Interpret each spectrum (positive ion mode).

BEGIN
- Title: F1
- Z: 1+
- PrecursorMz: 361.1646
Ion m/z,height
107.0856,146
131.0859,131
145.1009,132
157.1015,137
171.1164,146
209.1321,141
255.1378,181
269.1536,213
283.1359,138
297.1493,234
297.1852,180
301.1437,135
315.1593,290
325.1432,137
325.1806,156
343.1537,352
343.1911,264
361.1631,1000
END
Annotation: Ion formula C20H25O6+; adduct and structure open. Eluted at 7.5 min.

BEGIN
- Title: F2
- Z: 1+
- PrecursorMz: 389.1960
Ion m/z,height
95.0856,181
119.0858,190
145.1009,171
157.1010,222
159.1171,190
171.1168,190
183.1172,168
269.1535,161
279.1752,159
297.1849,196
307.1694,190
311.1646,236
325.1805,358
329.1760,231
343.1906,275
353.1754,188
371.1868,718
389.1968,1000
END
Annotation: Ion formula C22H29O6+; adduct and structure open. Eluted at 7.5 min.

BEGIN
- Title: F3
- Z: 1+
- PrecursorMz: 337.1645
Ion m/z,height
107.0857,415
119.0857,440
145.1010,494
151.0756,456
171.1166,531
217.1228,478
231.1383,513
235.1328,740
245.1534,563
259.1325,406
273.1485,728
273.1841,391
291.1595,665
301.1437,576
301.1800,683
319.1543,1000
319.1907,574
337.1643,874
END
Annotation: Ion formula C18H25O6+; adduct and structure open. Eluted at 7.5 min.

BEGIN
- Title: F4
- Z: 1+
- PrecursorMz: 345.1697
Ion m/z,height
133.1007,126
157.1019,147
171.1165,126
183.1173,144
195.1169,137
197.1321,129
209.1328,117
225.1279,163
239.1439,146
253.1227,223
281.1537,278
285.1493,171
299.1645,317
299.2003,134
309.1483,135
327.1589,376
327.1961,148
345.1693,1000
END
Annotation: Ion formula C20H25O5+; adduct and structure open. Eluted at 7.5 min.

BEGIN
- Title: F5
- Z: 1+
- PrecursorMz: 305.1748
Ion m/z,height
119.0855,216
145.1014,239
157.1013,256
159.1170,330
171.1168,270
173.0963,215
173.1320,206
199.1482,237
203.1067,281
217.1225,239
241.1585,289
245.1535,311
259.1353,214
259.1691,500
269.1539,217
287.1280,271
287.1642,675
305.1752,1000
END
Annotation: Ion formula C18H25O4+; adduct and structure open. Eluted at 7.5 min.

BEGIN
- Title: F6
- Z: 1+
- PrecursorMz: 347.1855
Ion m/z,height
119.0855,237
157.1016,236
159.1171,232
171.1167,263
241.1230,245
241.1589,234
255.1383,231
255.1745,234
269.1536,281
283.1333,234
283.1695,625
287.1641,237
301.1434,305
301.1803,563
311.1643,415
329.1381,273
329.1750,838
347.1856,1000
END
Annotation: Ion formula C20H27O5+; adduct and structure open. Eluted at 7.6 min.

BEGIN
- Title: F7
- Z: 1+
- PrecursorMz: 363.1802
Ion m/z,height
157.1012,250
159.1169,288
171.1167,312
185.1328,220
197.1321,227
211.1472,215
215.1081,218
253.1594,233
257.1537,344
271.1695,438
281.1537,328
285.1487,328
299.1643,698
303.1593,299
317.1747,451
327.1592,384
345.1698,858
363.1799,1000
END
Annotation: Likely formula C20H26O6 ([M+H]+, ion C20H27O6+). Eluted at 7.5 min.

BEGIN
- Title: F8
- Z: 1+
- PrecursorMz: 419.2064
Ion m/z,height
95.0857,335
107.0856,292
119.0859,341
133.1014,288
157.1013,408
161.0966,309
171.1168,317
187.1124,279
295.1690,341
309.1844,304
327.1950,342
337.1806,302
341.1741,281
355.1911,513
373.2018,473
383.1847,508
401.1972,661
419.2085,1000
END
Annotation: Ion formula C23H31O7+; adduct and structure open. Eluted at 7.5 min.

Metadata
Source given for the study: environmental samples
MS platform: Q Exactive
Study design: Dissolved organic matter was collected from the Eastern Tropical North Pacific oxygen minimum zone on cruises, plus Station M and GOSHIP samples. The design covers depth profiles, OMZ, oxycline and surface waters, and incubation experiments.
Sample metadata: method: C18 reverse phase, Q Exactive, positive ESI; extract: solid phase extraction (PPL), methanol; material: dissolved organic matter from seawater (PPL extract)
Dataset: Lab ETNP 2017 and 2018
